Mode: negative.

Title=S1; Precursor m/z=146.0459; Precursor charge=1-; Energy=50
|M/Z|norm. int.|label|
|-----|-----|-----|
|102.0197|100.0|C3H4NO3-|
|61.9884|72.3||
|58.0298|61.2|C2H4NO-|
|66.0097|57.7||
|84.0091|45.1|C3H2NO2-|
|84.0456|32.3|C4H6NO-|
|146.0466|31.8|C5H8NO4- precursor|
|74.0250|27.8|C2H4NO2-|
|118.0159|16.1||
|118.0303|10.9||
|82.9365|8.4||
|57.0347|8.1|C3H5O-|
|72.0009|8.0||
Call: Composition C5H8NO4-; not identified further. Retention time: 198 s.

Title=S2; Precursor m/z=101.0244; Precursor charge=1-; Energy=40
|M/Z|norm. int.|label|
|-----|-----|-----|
|55.0189|100.0|C3H3O-|
|59.0140|95.0|C2H3O2-|
|101.0244|76.8|C4H5O3- precursor|
Call: Composition C4H5O3-; not identified further. Retention time: 200 s.

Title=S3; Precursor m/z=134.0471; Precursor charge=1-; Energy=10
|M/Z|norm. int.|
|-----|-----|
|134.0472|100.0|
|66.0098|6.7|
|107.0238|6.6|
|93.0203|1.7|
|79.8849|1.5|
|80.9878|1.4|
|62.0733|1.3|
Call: Composition C5H4N5-; not identified further. Retention time: 201 s.

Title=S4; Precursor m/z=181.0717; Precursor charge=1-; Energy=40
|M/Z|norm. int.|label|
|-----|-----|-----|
|181.0717|100.0|C6H13O6- precursor|
|59.0141|81.6|C2H3O2-|
|71.0139|81.5|C3H3O2-|
|89.0248|66.0|C3H5O3-|
|101.0249|38.8|C4H5O3-|
|73.0297|23.9|C3H5O2-|
|71.0424|15.7||
Call: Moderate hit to Mannitol, OCC(O)C(O)C(O)C(O)CO; C6H14O6 as [M-H]-. The formula is firmer than the structure. Class: Organooxygen compounds. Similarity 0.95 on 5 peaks. Retention time: 204 s.

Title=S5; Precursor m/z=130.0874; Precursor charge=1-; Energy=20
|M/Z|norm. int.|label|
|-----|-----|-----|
|130.0873|100.0|C6H12NO2- precursor|
|88.0404|7.6|C3H6NO2-|
|58.0296|1.3|C2H4NO-|
|74.0247|1.0|C2H4NO2-|
|57.9749|1.0||
Call: Composition C6H12NO2-; not identified further. Retention time: 206 s.

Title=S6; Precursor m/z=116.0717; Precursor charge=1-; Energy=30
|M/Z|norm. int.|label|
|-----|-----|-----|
|116.0717|100.0|C5H10NO2- precursor|
|74.0247|14.9|C2H4NO2-|
|98.0246|12.6||
|99.9257|8.3||
|72.0454|7.8|C3H6NO-|
|100.9260|2.0||
|73.0296|1.7|C3H5O2-|
|88.0406|1.5|C3H6NO2-|
|99.0087|1.1||
|71.9564|0.8||
Call: Ion C5H10NO2-, likely [M-H]- of C5H11NO2; structure open. Retention time: 214 s.
Candidates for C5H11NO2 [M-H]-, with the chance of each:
- VALINE, CC(C)C(N)C(=O)O 17%
- Norvaline, CCCC(N)C(=O)O 9%
- something else 74%

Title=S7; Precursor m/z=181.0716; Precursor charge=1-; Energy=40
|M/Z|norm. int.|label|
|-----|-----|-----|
|59.0140|100.0|C2H3O2-|
|181.0717|93.1|C6H13O6- precursor|
|71.0140|84.0|C3H3O2-|
|89.0246|57.7|C3H5O3-|
|101.0247|42.1|C4H5O3-|
|73.0299|30.1|C3H5O2-|
|84.9031|14.7||
|108.9863|14.3||
|157.8259|14.3||
Call: C6H14O6, [M-H]-: Mannitol or an isomer (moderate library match). OCC(O)C(O)C(O)C(O)CO. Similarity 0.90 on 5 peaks. Retention time: 216 s.

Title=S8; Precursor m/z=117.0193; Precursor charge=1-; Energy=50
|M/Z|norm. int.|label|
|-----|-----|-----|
|117.0205|100.0|C4H5O4- precursor|
|73.0296|93.6|C3H5O2-|
|99.9258|75.2||
|59.0139|23.3|C2H3O2-|
|90.0096|10.5||
|99.0087|7.3|C4H3O3-|
Call: Composition C4H5O4-; not identified further. Retention time: 216 s.

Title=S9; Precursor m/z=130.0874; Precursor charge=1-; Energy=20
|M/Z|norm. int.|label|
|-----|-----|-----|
|130.0875|100.0|C6H12NO2- precursor|
|88.0406|1.6|C3H6NO2-|
|86.0248|0.6|C3H4NO2-|
|112.0406|0.5||
|97.8987|0.5||
Call: Composition C6H12NO2-; not identified further. Retention time: 217 s.

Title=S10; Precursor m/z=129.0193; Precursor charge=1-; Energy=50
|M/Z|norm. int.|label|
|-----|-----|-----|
|57.0347|100.0|C3H5O-|
|85.0296|86.0|C4H5O2-|
|73.0299|60.1|C3H5O2-|
Call: Composition C5H5O4-; not identified further. Retention time: 218 s.

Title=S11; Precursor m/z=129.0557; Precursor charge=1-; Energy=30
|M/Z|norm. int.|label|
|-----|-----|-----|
|57.0346|100.0|C3H5O-|
|85.0296|55.7|C4H5O2-|
|73.0297|47.3|C3H5O2-|
|72.9932|41.2|C2HO3-|
|87.0090|31.0|C3H3O3-|
|101.0241|26.7|C4H5O3-|
|68.9989|23.7|C3HO2-|
|99.0083|23.0|C4H3O3-|
|71.0138|17.8|C3H3O2-|
Call: Composition C6H9O3-; not identified further. Retention time: 219 s.

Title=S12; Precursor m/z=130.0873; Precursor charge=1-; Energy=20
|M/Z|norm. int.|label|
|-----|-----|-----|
|130.0874|100.0|C6H12NO2- precursor|
|88.0405|1.8|C3H6NO2-|
|86.0247|1.2|C3H4NO2-|
|112.0407|0.6||
|86.0612|0.5|C4H8NO-|
|97.8991|0.5||
Call: Composition C6H12NO2-; not identified further. Retention time: 222 s.

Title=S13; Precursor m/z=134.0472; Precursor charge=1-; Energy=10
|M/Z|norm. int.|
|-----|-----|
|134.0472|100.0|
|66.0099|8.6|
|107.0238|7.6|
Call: Composition C5H4N5-; not identified further. Retention time: 222 s.

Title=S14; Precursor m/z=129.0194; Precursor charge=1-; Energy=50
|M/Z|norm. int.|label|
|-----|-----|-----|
|57.0347|100.0|C3H5O-|
|129.0201|72.0|C5H5O4- precursor|
|72.9931|43.8|C2HO3-|
|87.0088|31.9|C3H3O3-|
Call: Composition C5H5O4-; not identified further. Retention time: 223 s.

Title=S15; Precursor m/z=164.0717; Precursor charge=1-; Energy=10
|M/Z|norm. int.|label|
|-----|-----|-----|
|164.0722|100.0|C9H10NO2- precursor|
|147.0454|30.2|C9H7O2-|
|72.0093|9.0|C2H2NO2-|
|84.0458|6.2|C4H6NO-|
|116.8374|4.0||
|135.9349|4.0||
Call: Ion C9H10NO2-, likely [M-H]- of C9H11NO2; structure open. Retention time: 225 s.
Candidates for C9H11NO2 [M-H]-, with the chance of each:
- Phenylalanine, NC(Cc1ccccc1)C(=O)O 41%
- something else 59%

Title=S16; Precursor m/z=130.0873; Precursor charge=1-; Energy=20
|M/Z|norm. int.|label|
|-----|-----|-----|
|130.0874|100.0|C6H12NO2- precursor|
|88.0404|2.1|C3H6NO2-|
|86.0614|0.8|C4H8NO-|
|112.0400|0.6||
|91.0643|0.6||
Call: Composition C6H12NO2-; not identified further. Retention time: 227 s.

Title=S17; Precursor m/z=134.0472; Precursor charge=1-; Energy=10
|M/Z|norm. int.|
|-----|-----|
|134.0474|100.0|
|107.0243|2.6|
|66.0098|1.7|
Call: Composition C5H4N5-; not identified further. Retention time: 228 s.

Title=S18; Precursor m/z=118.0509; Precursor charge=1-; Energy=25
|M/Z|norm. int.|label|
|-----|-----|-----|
|74.0247|100.0|C2H4NO2-|
|118.0509|48.2|C4H8NO3- precursor|
|100.9257|36.4||
|90.0097|33.3||
|66.0099|13.9||
Call: Composition C4H8NO3-; not identified further. Likely class: Carboxylic acids and derivatives. Retention time: 229 s.

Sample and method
Instrument: Thermo Orbitrap Exploris 120
Preparation in this study: Cells extracted with cold 80% methanol, sonicated, dried under nitrogen and reconstituted. HILIC ( Atlantis Premier BEH Z-HILIC) on Orbitrap Exploris 120, negative ESI, m/z 70-1050, MS2 HCD.
Run type: pooled QC
This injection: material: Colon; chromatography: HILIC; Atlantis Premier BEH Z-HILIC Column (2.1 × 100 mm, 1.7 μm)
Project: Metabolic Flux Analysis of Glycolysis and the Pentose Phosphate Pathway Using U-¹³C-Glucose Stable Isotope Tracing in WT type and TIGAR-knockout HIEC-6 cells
